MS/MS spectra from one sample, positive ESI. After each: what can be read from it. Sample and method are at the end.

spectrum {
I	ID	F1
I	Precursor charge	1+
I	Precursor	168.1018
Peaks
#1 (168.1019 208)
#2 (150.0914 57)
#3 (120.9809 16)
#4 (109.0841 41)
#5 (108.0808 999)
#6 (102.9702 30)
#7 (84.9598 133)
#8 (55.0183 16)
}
Likely formula C9H13NO2 ([M+H]+, ion C9H14NO2+). RT 3.4 min.

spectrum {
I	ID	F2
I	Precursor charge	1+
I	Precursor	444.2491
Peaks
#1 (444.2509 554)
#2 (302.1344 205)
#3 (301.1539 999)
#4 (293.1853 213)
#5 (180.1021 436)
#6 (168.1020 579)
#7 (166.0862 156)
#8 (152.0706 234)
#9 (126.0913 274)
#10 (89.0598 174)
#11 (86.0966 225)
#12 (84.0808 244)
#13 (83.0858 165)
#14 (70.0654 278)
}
Fragments: 301.1539 C17H21N2O3+, 180.1021 C10H14NO2+, 168.1020 C9H14NO2+, 70.0654 C4H8N+. The ion is C24H34N3O5+. RT 3.4 min.

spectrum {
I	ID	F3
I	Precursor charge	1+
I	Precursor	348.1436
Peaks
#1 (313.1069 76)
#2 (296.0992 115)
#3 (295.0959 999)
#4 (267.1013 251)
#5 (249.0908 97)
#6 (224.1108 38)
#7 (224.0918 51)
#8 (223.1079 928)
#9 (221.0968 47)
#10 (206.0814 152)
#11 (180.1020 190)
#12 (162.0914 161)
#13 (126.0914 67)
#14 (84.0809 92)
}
Likely formula C18H18O6 ([M+NH4]+, ion C18H22NO6+). RT 3.4 min.

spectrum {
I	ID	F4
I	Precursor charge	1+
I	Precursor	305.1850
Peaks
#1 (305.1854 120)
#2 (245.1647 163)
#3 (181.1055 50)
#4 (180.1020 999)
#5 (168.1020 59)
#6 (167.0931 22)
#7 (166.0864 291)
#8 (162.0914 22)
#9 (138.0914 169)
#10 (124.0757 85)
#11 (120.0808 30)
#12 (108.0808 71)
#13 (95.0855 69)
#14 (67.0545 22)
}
The ion is C17H25N2O3+. RT 3.5 min.

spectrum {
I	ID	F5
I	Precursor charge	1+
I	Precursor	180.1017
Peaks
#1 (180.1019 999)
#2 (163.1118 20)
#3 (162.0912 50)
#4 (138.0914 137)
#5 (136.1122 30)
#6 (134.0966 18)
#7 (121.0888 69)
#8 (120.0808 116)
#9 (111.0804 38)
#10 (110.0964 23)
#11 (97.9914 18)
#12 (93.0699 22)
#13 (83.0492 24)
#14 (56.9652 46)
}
The ion is C10H14NO2+. RT 3.5 min.

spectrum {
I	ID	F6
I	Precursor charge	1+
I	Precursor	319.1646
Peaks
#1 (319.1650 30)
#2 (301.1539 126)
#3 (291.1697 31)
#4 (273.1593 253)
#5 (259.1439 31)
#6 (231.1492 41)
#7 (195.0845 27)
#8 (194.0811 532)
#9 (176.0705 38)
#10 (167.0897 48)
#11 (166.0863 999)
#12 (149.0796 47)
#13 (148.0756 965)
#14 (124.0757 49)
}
Likely formula C17H22N2O4 ([M+H]+, ion C17H23N2O4+). RT 3.5 min.

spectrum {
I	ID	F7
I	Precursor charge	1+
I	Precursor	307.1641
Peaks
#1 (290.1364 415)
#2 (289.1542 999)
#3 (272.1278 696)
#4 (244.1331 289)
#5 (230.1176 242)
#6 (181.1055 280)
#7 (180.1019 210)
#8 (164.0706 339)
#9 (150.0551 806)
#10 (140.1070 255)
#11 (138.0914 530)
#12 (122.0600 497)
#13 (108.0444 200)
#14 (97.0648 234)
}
The ion is C16H23N2O4+. RT 3.5 min.

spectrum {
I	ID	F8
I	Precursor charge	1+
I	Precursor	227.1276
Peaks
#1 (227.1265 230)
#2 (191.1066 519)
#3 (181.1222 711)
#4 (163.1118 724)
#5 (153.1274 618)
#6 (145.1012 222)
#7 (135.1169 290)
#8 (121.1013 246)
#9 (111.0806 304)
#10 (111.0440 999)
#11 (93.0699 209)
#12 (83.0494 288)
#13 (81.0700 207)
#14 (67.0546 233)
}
Formula only (level 4): ion C12H19O4+; adduct uncertain. RT 3.5 min.

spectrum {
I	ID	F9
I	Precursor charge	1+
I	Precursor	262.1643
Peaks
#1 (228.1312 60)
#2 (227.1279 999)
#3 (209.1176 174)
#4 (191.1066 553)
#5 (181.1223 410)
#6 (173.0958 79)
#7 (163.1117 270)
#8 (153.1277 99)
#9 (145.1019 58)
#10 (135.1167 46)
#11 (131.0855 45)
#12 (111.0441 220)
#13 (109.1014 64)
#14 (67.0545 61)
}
Likely formula C12H20O5 ([M+NH4]+, ion C12H24NO5+). RT 3.5 min.
Possible structures for C12H20O5 [M+NH4]+ (probability): 4-Oxododecanedioic acid, O=C(O)CCCCCCCC(=O)CCC(=O)O: 0.30 | 6-Oxododecanedioic acid, O=C(O)CCCCCC(=O)CCCCC(=O)O: 0.04 | other: 0.66

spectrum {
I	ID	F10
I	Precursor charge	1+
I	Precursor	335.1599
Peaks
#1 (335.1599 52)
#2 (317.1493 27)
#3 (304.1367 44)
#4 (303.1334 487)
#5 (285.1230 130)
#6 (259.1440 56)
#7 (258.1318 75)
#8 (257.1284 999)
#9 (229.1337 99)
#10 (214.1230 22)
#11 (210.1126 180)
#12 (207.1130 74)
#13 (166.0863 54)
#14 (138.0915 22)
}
Likely formula C17H22N2O5 ([M+H]+, ion C17H23N2O5+). RT 3.6 min.

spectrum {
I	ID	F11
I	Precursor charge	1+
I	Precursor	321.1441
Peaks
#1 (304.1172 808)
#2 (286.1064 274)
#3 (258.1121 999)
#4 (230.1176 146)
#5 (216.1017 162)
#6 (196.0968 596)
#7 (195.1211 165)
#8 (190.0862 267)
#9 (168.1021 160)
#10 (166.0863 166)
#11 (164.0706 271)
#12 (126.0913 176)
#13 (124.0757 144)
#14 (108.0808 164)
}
The ion is C16H21N2O5+. RT 3.6 min.

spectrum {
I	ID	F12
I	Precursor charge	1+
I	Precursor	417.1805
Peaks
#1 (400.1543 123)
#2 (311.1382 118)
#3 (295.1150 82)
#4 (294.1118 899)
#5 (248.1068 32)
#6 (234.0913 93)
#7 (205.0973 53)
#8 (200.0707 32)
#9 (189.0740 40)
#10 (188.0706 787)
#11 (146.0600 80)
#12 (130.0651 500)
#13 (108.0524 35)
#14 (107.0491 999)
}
Likely formula C25H24N2O4 ([M+H]+, ion C25H25N2O4+). RT 3.6 min.

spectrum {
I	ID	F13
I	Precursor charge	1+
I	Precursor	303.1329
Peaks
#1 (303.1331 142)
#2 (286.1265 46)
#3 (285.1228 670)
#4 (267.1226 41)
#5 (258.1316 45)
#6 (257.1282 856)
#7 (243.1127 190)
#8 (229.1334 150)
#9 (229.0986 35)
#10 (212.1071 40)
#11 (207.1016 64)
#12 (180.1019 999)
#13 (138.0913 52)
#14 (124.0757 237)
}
The ion is C16H19N2O4+. RT 3.6 min.

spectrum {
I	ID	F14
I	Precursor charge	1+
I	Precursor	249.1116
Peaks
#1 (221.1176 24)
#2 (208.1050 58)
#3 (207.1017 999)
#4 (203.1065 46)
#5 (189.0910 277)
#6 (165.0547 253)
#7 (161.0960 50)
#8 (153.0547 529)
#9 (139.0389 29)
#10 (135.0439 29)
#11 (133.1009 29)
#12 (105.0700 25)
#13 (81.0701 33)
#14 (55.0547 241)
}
Peaks explained: 207.1017 C12H15O3+, 189.0910 C12H13O2+, 153.0547 C8H9O3+. The ion is C14H17O4+. RT 3.6 min.

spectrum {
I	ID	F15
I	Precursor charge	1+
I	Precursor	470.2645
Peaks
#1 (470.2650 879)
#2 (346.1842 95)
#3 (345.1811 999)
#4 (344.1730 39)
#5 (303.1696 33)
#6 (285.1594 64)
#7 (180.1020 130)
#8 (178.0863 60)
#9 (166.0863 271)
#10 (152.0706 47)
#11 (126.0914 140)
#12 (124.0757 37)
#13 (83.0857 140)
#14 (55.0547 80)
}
The ion is C26H36N3O5+. Possibly formed in the source. RT 3.7 min.

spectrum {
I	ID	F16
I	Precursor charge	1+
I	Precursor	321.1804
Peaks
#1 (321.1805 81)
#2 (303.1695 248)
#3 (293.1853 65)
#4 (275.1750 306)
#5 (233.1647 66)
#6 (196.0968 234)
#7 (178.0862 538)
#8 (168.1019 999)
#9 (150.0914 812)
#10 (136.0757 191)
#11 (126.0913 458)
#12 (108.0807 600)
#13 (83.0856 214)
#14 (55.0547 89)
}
The ion is C17H25N2O4+. RT 3.7 min.

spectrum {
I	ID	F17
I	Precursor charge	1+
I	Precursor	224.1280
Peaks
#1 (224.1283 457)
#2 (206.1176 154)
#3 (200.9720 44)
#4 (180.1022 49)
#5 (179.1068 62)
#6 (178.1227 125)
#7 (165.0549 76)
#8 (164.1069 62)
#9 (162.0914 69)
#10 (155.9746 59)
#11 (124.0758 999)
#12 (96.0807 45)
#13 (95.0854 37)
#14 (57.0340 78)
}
Peaks explained: 206.1176 C12H16NO2+, 124.0758 C7H10NO+. The ion is C12H18NO3+. RT 3.7 min.

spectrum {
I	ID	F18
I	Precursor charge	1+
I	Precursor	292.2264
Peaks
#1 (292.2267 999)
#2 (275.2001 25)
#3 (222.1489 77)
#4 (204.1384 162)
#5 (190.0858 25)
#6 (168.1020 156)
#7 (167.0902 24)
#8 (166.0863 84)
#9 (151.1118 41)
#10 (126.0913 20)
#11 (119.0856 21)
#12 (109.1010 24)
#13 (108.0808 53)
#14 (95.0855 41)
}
The ion is C18H30NO2+. RT 3.7 min.

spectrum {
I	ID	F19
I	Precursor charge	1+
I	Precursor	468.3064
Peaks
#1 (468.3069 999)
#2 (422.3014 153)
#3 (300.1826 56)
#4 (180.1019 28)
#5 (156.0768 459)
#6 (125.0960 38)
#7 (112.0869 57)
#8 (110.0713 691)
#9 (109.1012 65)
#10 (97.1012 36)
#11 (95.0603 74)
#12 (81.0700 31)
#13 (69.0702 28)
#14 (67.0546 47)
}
Likely formula C24H41N3O6 ([M+H]+, ion C24H42N3O6+). RT 3.7 min.

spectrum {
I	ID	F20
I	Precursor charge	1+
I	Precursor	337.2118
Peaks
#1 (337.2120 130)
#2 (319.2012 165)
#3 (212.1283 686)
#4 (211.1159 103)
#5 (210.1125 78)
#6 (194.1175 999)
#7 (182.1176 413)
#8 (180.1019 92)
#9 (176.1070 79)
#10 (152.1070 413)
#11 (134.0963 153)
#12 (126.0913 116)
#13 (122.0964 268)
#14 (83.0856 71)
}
Ion C18H29N2O4+; neutral C18H28N2O4, RDBE 6; structure open. RT 3.8 min.

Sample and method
Source: Homo sapiens
Mass spectrometer: Q Exactive
Treatment: stored dry (no buffer)
Material: stool
Method: C18 RP UHPLC positive, Q Exactive
Project: Neurogerm Core buffer-stored samples.
